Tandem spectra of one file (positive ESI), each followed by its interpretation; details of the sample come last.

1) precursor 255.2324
	mz:107.0846 int:20 C8H11+ loss of C8H20O2
	mz:111.0808 int:13 C7H11O+ loss of C9H20O
	mz:121.1011 int:20 C9H13+ loss of C7H18O2
	mz:135.1162 int:28 C10H15+ loss of C6H16O2
	mz:139.1124 int:31 C9H15O+ loss of C7H16O
	mz:149.1315 int:30
	mz:153.1277 int:27 C10H17O+ loss of C6H14O
	mz:163.1476 int:35
	mz:167.1426 int:24 C11H19O+ loss of C5H12O
	mz:177.1631 int:12 C13H21+ loss of C3H10O2
	mz:181.1581 int:22 C12H21O+ loss of C4H10O
	mz:219.2104 int:100 C16H27+ loss of 2 H2O
	mz:220.2144 int:13
	mz:237.2222 int:49 C16H29O+ loss of H2O
Call: Composition C16H31O2+; not identified further. It comes off at 6.9 min.

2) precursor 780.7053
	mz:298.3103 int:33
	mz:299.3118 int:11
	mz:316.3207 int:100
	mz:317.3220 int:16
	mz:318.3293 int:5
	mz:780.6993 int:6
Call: Unknown. It comes off at 6.9 min.

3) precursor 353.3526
	mz:336.3264 int:25 C22H42NO+ loss of NH3
	mz:337.3285 int:6
	mz:351.2516 int:8
	mz:353.3524 int:100 precursor
Call: Composition C22H45N2O+; not identified further. It comes off at 7.0 min.

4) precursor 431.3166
	mz:121.1009 int:8 C9H13+
	mz:145.1012 int:8 C11H13+
	mz:147.1175 int:14 C11H15+
	mz:157.1014 int:26 C12H13+
	mz:159.1173 int:16 C12H15+
	mz:175.1117 int:10 C12H15O+
	mz:253.1956 int:62 C19H25+ loss of C8H18O4
	mz:254.1991 int:11
	mz:271.2064 int:78 C19H27O+ loss of C8H16O3
	mz:272.2091 int:17
	mz:355.2631 int:8 C24H35O2+ loss of C3H8O2
	mz:413.3059 int:64 C27H41O3+ loss of H2O
	mz:414.3088 int:20
	mz:431.3158 int:100 precursor
Call: Composition C27H43O4+; not identified further. It comes off at 7.2 min.

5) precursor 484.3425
	mz:110.0595 int:10 C6H8NO+
	mz:147.1165 int:4
	mz:161.1318 int:5 C12H17+
	mz:192.1019 int:7 C11H14NO2+
	mz:201.1637 int:6 C15H21+
	mz:215.1786 int:5 C16H23+
	mz:321.2575 int:6 C24H33+ loss of C6H13NO4
	mz:339.2682 int:24 C24H35O+ loss of C6H11NO3
	mz:340.2705 int:5
	mz:448.3217 int:100 C30H42NO2+ loss of 2 H2O
	mz:449.3246 int:31
	mz:466.3321 int:20 C30H44NO3+ loss of H2O
	mz:467.3358 int:6
	mz:484.3410 int:8 precursor
Call: Likely formula C30H45NO4 ([M+H]+, ion C30H46NO4+). It comes off at 7.2 min.
Candidates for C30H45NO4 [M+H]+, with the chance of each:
CC(CCC(=O)Nc1ccccc1O)C1CCC2C3CCC4CC(O)CCC4(C)C3CC(O)C12C (in silico) (0.10)
not listed (0.90)

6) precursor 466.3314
	mz:123.0431 int:14 C7H7O2+
	mz:136.0752 int:54 C8H10NO+
	mz:137.0760 int:7
	mz:147.0450 int:11
	mz:165.0550 int:53 C9H9O3+
	mz:182.0809 int:100 C9H12NO3+
	mz:183.0842 int:14
	mz:189.1263 int:7 C13H17O+
	mz:327.2872 int:9 C20H39O3+ loss of C10H5N
	mz:339.2643 int:9
	mz:400.3218 int:7 C26H42NO2+ loss of C4H2O
	mz:446.3263 int:41
	mz:447.3304 int:14
	mz:448.3256 int:21
Call: Composition C30H44NO3+; not identified further. This ion alone may not settle the call. It comes off at 7.2 min.

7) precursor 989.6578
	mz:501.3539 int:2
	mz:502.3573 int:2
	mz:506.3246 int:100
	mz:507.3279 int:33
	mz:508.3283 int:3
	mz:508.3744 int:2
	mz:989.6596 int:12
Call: Likely formula C30H45NO4 ([2M+Na]+, ion C60H90N2NaO8+). This ion alone may not settle the call. It comes off at 7.3 min.

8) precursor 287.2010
	mz:143.0507 int:17
	mz:145.0628 int:21
	mz:149.0588 int:40 C9H9O2+ loss of C10H18
	mz:163.0757 int:29 C10H11O2+ loss of C9H16
	mz:175.0748 int:33 C11H11O2+ loss of C8H16
	mz:191.1064 int:89 C12H15O2+ loss of C7H12
	mz:192.1104 int:17
	mz:205.1228 int:100 C13H17O2+ loss of C6H10
	mz:217.1215 int:62 C14H17O2+ loss of C5H10
	mz:231.1367 int:21 C15H19O2+ loss of C4H8
	mz:245.1547 int:43 C16H21O2+ loss of C3H6
	mz:253.2151 int:22
	mz:271.2256 int:65
	mz:287.2009 int:70 precursor
Call: Composition C19H27O2+; not identified further. It comes off at 7.3 min.

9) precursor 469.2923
	mz:98.9839 int:59 H4O4P+
	mz:155.0107 int:100 C3H8O5P+
	mz:156.0122 int:10
	mz:173.0211 int:31 C3H10O6P+
	mz:174.0260 int:9
	mz:205.1578 int:7 C14H21O+
	mz:221.2233 int:8
	mz:229.0460 int:66 C6H14O7P+
	mz:230.0515 int:7
	mz:239.2323 int:9
	mz:297.2821 int:10
	mz:395.2583 int:13
	mz:467.2820 int:8
	mz:469.2914 int:24 precursor
Call: Lipid LPG O-16:1 (C22H45O8P, [M+H]+); chains and positions are not fixed. It comes off at 7.4 min.

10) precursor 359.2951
	mz:107.0857 int:28 C8H11+
	mz:109.1019 int:13 C8H13+
	mz:121.1017 int:22 C9H13+
	mz:133.1010 int:16 C10H13+
	mz:135.1172 int:36 C10H15+
	mz:147.1172 int:13 C11H15+
	mz:149.1325 int:29 C11H17+
	mz:163.1487 int:20 C12H19+ loss of C12H20O2
	mz:195.1377 int:21 C12H19O2+ loss of C12H20
	mz:249.1848 int:17 C16H25O2+ loss of C8H14
	mz:263.2002 int:10 C17H27O2+ loss of C7H12
	mz:323.2734 int:12 C24H35+ loss of 2 H2O
	mz:341.2818 int:18 C24H37O+ loss of H2O
	mz:359.2950 int:100 precursor
Call: Composition C24H39O2+; not identified further. It comes off at 7.5 min.

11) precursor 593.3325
	mz:180.1018 int:27 C10H14NO2+
	mz:263.2340 int:4 C13H31N2O3+
	mz:273.1600 int:4
	mz:293.2086 int:42 C13H29N2O5+
	mz:294.2144 int:6
	mz:301.1552 int:100 C17H21N2O3+
	mz:302.1581 int:17
	mz:303.1679 int:7
	mz:305.1851 int:9 C17H25N2O3+
	mz:306.1909 int:4
	mz:321.2385 int:18 C15H33N2O5+
	mz:322.2411 int:7
	mz:591.3058 int:5
	mz:593.3329 int:6 precursor
Call: Likely formula C33H44N4O6 ([M+H]+, ion C33H45N4O6+). Class: Tetrapyrroles and derivatives. It comes off at 7.6 min.
Candidates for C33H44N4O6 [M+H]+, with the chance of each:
Urobilinogen, CCC1=C(C)C(Cc2[nH]c(Cc3[nH]c(CC4NC(=O)C(C)=C4CC)c(C)c3CCC(=O)O)c(CCC(=O)O)c2C)NC1=O (0.45)
not listed (0.55)

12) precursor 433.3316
	mz:133.1010 int:5 C10H13+
	mz:145.1004 int:8 C11H13+
	mz:147.1169 int:22 C11H15+
	mz:159.1162 int:14 C12H15+
	mz:161.1323 int:18 C12H17+
	mz:173.1328 int:10 C13H17+
	mz:255.2104 int:74 C19H27+ loss of C8H18O4
	mz:256.2156 int:14
	mz:273.2213 int:64 C19H29O+ loss of C8H16O3
	mz:274.2234 int:14
	mz:357.2795 int:5 C24H37O2+ loss of C3H8O2
	mz:415.3202 int:41 C27H43O3+ loss of H2O
	mz:416.3236 int:15
	mz:433.3308 int:100 precursor
Call: Composition C27H45O4+; not identified further. It comes off at 7.6 min.

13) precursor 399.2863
	mz:109.1013 int:9 C8H13+
	mz:121.1008 int:9 C9H13+
	mz:135.1172 int:24 C10H15+
	mz:149.1324 int:22 C11H17+
	mz:163.1482 int:17 C12H19+
	mz:177.1642 int:10 C13H21+
	mz:195.1387 int:10 C12H19O2+
	mz:203.1801 int:8 C15H23+ loss of C9H17NaO3
	mz:323.2725 int:41
	mz:324.2770 int:12
	mz:341.2825 int:29
	mz:342.2856 int:12
	mz:359.2956 int:100 C24H39O2+ loss of HNaO
	mz:360.2968 int:28
Call: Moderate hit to Lithocholic acid, CC(CCC(=O)O)C1CCC2C3CCC4CC(O)CCC4(C)C3CCC12C; C24H40O3 as [M+Na]+. The formula is firmer than the structure. It comes off at 7.7 min.

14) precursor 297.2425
	mz:121.1011 int:8 C9H13+ loss of C9H20O3
	mz:139.1114 int:13 C9H15O+ loss of C9H18O2
	mz:147.1161 int:23 C11H15+ loss of C7H18O3
	mz:149.1337 int:8
	mz:163.1484 int:11 C12H19+ loss of C6H14O3
	mz:165.1249 int:7
	mz:195.1395 int:8
	mz:233.2271 int:7 C17H29+ loss of CH2O2 + H2O
	mz:243.2096 int:13 C18H27+ loss of 3 H2O
	mz:251.2362 int:15 C17H31O+ loss of CH2O2
	mz:261.2202 int:19 C18H29O+ loss of 2 H2O
	mz:279.2324 int:100 C18H31O2+ loss of H2O
	mz:280.2361 int:26
	mz:297.2390 int:7 precursor
Call: Likely formula C18H32O3 ([M+H]+, ion C18H33O3+). It comes off at 7.9 min.

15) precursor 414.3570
	mz:121.1016 int:3
	mz:132.1024 int:47 C6H14NO2+
	mz:133.1039 int:4
	mz:135.1179 int:3
	mz:265.2527 int:3
	mz:350.3399 int:12 C23H44NO+ loss of CH2O2 + H2O
	mz:351.3468 int:5
	mz:378.3372 int:6 C24H44NO2+ loss of 2 H2O
	mz:379.3327 int:3
	mz:396.3472 int:100 C24H46NO3+ loss of H2O
	mz:397.3491 int:22
	mz:398.3537 int:5
Call: Composition C24H48NO4+; not identified further. It comes off at 8.2 min.

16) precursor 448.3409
	mz:103.0541 int:5 C8H7+
	mz:120.0809 int:73 C8H10N+
	mz:121.0842 int:6
	mz:131.0483 int:3
	mz:137.0971 int:3
	mz:149.0579 int:5
	mz:165.0912 int:43 C10H13O2+
	mz:166.0868 int:100 C9H12NO2+
	mz:167.0896 int:11
	mz:384.3252 int:6 C26H42NO+ loss of CH2O2 + H2O
	mz:428.3572 int:3
	mz:430.3311 int:68 C27H44NO3+ loss of H2O
	mz:431.3348 int:17
	mz:432.3333 int:3
Call: Composition C27H46NO4+; not identified further. Class: Carboxylic acids and derivatives. It comes off at 8.3 min.

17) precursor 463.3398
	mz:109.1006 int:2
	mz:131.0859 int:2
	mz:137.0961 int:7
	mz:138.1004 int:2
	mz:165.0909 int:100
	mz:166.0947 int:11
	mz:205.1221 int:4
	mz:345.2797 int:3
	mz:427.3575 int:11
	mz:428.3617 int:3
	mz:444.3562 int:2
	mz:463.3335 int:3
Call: Unknown. It comes off at 8.3 min.

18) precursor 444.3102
	mz:109.0998 int:2
	mz:119.0487 int:3 C8H7O+
	mz:123.0423 int:3
	mz:136.0754 int:27 C8H10NO+
	mz:137.0946 int:4
	mz:147.0446 int:6 C9H7O2+
	mz:165.0543 int:17 C9H9O3+
	mz:165.0908 int:100 C10H13O2+
	mz:166.0931 int:12
	mz:182.0816 int:23 C9H12NO3+
	mz:183.0871 int:5
	mz:293.2810 int:3
	mz:398.3045 int:2 C26H40NO2+ loss of CH2O2
	mz:444.3099 int:4 precursor
Call: [M+H]+ of C27H41NO4. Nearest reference: FA 18:2 amide of tyrosine; the fit is partial. It comes off at 8.3 min.

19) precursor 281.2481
	mz:107.0844 int:17
	mz:109.1009 int:14 C8H13+ loss of C10H20O2
	mz:123.1162 int:33 C9H15+ loss of C9H18O2
	mz:133.1008 int:20 C10H13+ loss of C8H20O2
	mz:141.1269 int:100 C9H17O+ loss of C9H16O
	mz:142.1291 int:15
	mz:147.1175 int:25 C11H15+ loss of C7H18O2
	mz:149.1334 int:16 C11H17+ loss of C7H16O2
	mz:169.1590 int:14 C11H21O+ loss of C7H12O
	mz:235.2419 int:18 C17H31+ loss of CH2O2
	mz:245.2263 int:37 C18H29+ loss of 2 H2O
	mz:253.2527 int:32 C17H33O+ loss of CO
	mz:263.2364 int:21 C18H31O+ loss of H2O
	mz:281.2474 int:31 precursor
Call: Composition C18H33O2+; not identified further. It comes off at 8.4 min.

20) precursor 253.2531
	mz:95.0872 int:4
	mz:97.0995 int:4
	mz:109.1008 int:14 C8H13+ loss of C9H20O
	mz:111.1155 int:4
	mz:123.1169 int:20 C9H15+ loss of C8H18O
	mz:124.1200 int:3
	mz:137.1332 int:14 C10H17+ loss of C7H16O
	mz:141.1279 int:89 C9H17O+ loss of C8H16
	mz:142.1306 int:10
	mz:165.1641 int:4
	mz:169.1596 int:19
	mz:235.2428 int:25 C17H31+ loss of H2O
	mz:236.2471 int:7
	mz:253.2521 int:100 precursor
Call: Composition C17H33O+; not identified further. It comes off at 8.4 min.

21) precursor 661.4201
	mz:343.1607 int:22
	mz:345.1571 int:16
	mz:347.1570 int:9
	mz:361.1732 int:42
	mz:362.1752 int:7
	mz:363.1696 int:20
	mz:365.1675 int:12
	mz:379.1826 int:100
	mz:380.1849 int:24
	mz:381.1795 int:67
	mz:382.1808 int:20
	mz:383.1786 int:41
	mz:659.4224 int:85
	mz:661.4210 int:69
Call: Not annotated. It comes off at 8.4 min.

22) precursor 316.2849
	mz:95.0853 int:3
	mz:109.1008 int:3
	mz:111.1154 int:3
	mz:123.1172 int:2
	mz:141.1277 int:7 C9H17O+ loss of C9H21NO2
	mz:147.1166 int:2
	mz:245.2261 int:9 C18H29+ loss of H9NO3
	mz:253.2530 int:7 C17H33O+ loss of CH5NO2
	mz:263.2380 int:14 C18H31O+ loss of 2 H2O + NH3
	mz:281.2482 int:32 C18H33O2+ loss of H2O + NH3
	mz:282.2498 int:5
	mz:299.2588 int:100 C18H35O3+ loss of NH3
	mz:300.2621 int:12
	mz:301.2630 int:3
Call: Composition C18H38NO3+; not identified further. It comes off at 8.4 min.

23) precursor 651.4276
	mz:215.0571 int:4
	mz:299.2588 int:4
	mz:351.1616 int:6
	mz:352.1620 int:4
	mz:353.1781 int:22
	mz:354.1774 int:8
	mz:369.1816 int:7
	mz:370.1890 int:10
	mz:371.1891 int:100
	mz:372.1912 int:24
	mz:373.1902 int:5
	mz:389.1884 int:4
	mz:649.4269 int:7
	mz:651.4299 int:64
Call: No confident match or formula. It comes off at 8.4 min.

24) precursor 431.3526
	mz:123.0793 int:4
	mz:151.0759 int:100 C9H11O2+
	mz:152.0788 int:11
	mz:165.0918 int:4
	mz:177.0915 int:6 C11H13O2+
	mz:191.1052 int:6
	mz:205.1231 int:3
	mz:217.1218 int:4
	mz:221.1170 int:7 C13H17O3+
	mz:231.1373 int:4 C15H19O2+
	mz:413.3415 int:6 C28H45O2+ loss of H2O
	mz:428.3753 int:4
	mz:429.3734 int:6
	mz:431.3518 int:70 precursor
Call: Composition C28H47O3+; not identified further. It comes off at 8.5 min.

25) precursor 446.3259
	mz:103.0553 int:12
	mz:120.0807 int:100 C8H10N+
	mz:121.0827 int:14
	mz:149.1329 int:9 C11H17+
	mz:165.0894 int:20
	mz:166.0858 int:96 C9H12NO2+
	mz:357.2806 int:10 C24H37O2+ loss of C3H7NO2
	mz:400.3201 int:72 C26H42NO2+ loss of CH2O2
	mz:401.3257 int:12
	mz:402.3205 int:14
	mz:428.3151 int:24 C27H42NO3+ loss of H2O
	mz:429.3243 int:10
	mz:432.3513 int:9
	mz:446.3250 int:55 precursor
Call: Composition C27H44NO4+; not identified further. Class: Carboxylic acids and derivatives. It comes off at 8.5 min.

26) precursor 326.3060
	mz:95.0867 int:2
	mz:107.0840 int:2
	mz:121.1020 int:2 C9H13+
	mz:123.1154 int:2
	mz:135.1154 int:2
	mz:181.1542 int:2
	mz:213.1820 int:2
	mz:251.2362 int:3 C17H31O+ loss of C3H9NO
	mz:265.2534 int:3 C18H33O+ loss of C2H7NO
	mz:266.2561 int:3
	mz:308.2964 int:8 C20H38NO+ loss of H2O
	mz:309.2795 int:21 C20H37O2+ loss of NH3
	mz:310.2837 int:3
	mz:326.3051 int:100 precursor
Call: Composition C20H40NO2+; not identified further. It comes off at 8.8 min.

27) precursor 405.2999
	mz:105.0689 int:3
	mz:123.0800 int:3
	mz:151.0753 int:100 C9H11O2+
	mz:152.0787 int:8
	mz:177.0947 int:2
	mz:191.1077 int:14
	mz:192.1085 int:3
	mz:205.1217 int:3
	mz:249.2201 int:2
	mz:387.2891 int:14 C25H39O3+ loss of H2O
	mz:388.2925 int:4
Call: Likely formula C25H40O4 ([M+H]+, ion C25H41O4+). It comes off at 8.8 min.
Candidates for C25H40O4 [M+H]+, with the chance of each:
11'-Carboxy-gamma-chromanol, Cc1c(O)cc2c(c1C)OC(C)(CCCC(C)CCCC(C)CCC(=O)O)CC2 (0.55)
not listed (0.45)

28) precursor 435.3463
	mz:133.0994 int:10
	mz:135.1160 int:10 C10H15+
	mz:145.0975 int:10
	mz:147.1169 int:12 C11H15+
	mz:161.1326 int:11 C12H17+
	mz:175.1476 int:19 C13H19+
	mz:215.1783 int:14 C16H23+
	mz:223.1662 int:12
	mz:289.2180 int:10
	mz:321.2565 int:11 C24H33+ loss of C3H14O4
	mz:339.2694 int:20 C24H35O+ loss of C3H12O3
	mz:340.2756 int:10 C24H36O+•
	mz:399.3257 int:100 C27H43O2+ loss of 2 H2O
	mz:400.3269 int:26
Call: Level 3: related to the [M+H]+ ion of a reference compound, CC(CCC(=O)O)C1CCC2C3CCC4C(O)C(O)CCC4(C)C3CCC12C, with +C3H6 (+42.0470 Da). Formula C27H46O4, [M+H]+. Treat the relationship as a lead only. It comes off at 8.8 min.

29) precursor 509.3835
	mz:109.1012 int:10 C8H13+
	mz:142.0264 int:100 C6H6O4+•
	mz:147.1165 int:19 C11H15+
	mz:149.1323 int:11 C11H17+
	mz:161.1316 int:10 C12H17+
	mz:165.0911 int:22 C10H13O2+
	mz:175.1490 int:13 C13H19+
	mz:205.1219 int:13 C13H17O2+
	mz:219.2139 int:12
	mz:245.0476 int:41
	mz:285.0798 int:12
	mz:369.3511 int:51 C27H45+ loss of C3H8O6
	mz:370.3540 int:17
	mz:491.3737 int:9 C30H51O5+ loss of H2O
Call: Composition C30H53O6+; not identified further. It comes off at 8.8 min.

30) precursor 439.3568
	mz:135.1171 int:19 C10H15+
	mz:147.1159 int:20 C11H15+
	mz:163.1478 int:25 C12H19+
	mz:189.1634 int:39 C14H21+
	mz:191.1791 int:51 C14H23+
	mz:192.1820 int:20
	mz:201.1619 int:19
	mz:203.1792 int:56 C15H23+
	mz:205.1943 int:42 C15H25+
	mz:247.1683 int:29 C16H23O2+ loss of C14H24
	mz:249.1839 int:30 C16H25O2+ loss of C14H22
	mz:341.1533 int:22
	mz:403.0775 int:29
	mz:439.3568 int:100 precursor
Call: Composition C30H47O2+; not identified further. It comes off at 8.9 min.

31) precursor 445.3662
	mz:136.0771 int:2
	mz:137.0954 int:5 C9H13O+
	mz:149.0956 int:2
	mz:165.0913 int:100 C10H13O2+
	mz:166.0934 int:11
	mz:177.0918 int:4
	mz:189.0909 int:3
	mz:203.1064 int:8 C13H15O2+
	mz:427.3567 int:15 C29H47O2+ loss of H2O
	mz:428.3591 int:6
	mz:445.3680 int:4 precursor
Call: Composition C29H49O3+; not identified further. Class: Prenol lipids. It comes off at 8.9 min.
Candidates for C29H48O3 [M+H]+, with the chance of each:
Cc1c(C)c2c(c(C)c1O)CC(=O)C(C)(CCCC(C)CCCC(C)CCCC(C)C)O2 (0.21)
Cc1c(C)c2c(c(C)c1O)CCC(C=O)(CCCC(C)CCCC(C)CCCC(C)C)O2 (in silico) (0.03)
not listed (0.76)

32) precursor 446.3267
	mz:123.0443 int:16 C7H7O2+
	mz:136.0765 int:57 C8H10NO+
	mz:149.0968 int:21 C10H13O+
	mz:151.0762 int:23 C9H11O2+
	mz:163.0765 int:8
	mz:165.0541 int:40 C9H9O3+
	mz:165.0911 int:83 C10H13O2+
	mz:182.0807 int:100 C9H12NO3+
	mz:189.1237 int:8
	mz:191.1080 int:11
	mz:205.1188 int:8
	mz:293.2746 int:9
	mz:429.3356 int:9
	mz:446.3221 int:21 precursor
Call: Composition C27H44NO4+; not identified further. Class: Carboxylic acids and derivatives. It comes off at 9.1 min.

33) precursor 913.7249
	mz:163.1478 int:13 C12H19+
	mz:189.1631 int:10 C14H21+
	mz:191.1790 int:54 C14H23+
	mz:203.1790 int:35 C15H23+
	mz:205.1937 int:7
	mz:235.1708 int:7
	mz:249.1849 int:23 C16H25O2+
	mz:393.3506 int:13 C29H45+
	mz:411.3615 int:39 C29H47O+
	mz:412.3661 int:12
	mz:439.3566 int:100 C30H47O2+
	mz:440.3589 int:33
	mz:457.3659 int:20 C30H49O3+
	mz:458.3686 int:8
Call: Composition C60H97O6+; not identified further. It comes off at 9.1 min.

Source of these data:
Sample origin: Homo sapiens
Acquired on: maXis
Study design: Fecal samples from people with cystic fibrosis were profiled by LC-MS for GNPS analysis.
This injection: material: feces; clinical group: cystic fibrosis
Data set: CF Fecal study
Keywords: cystic fibrosis, fecal
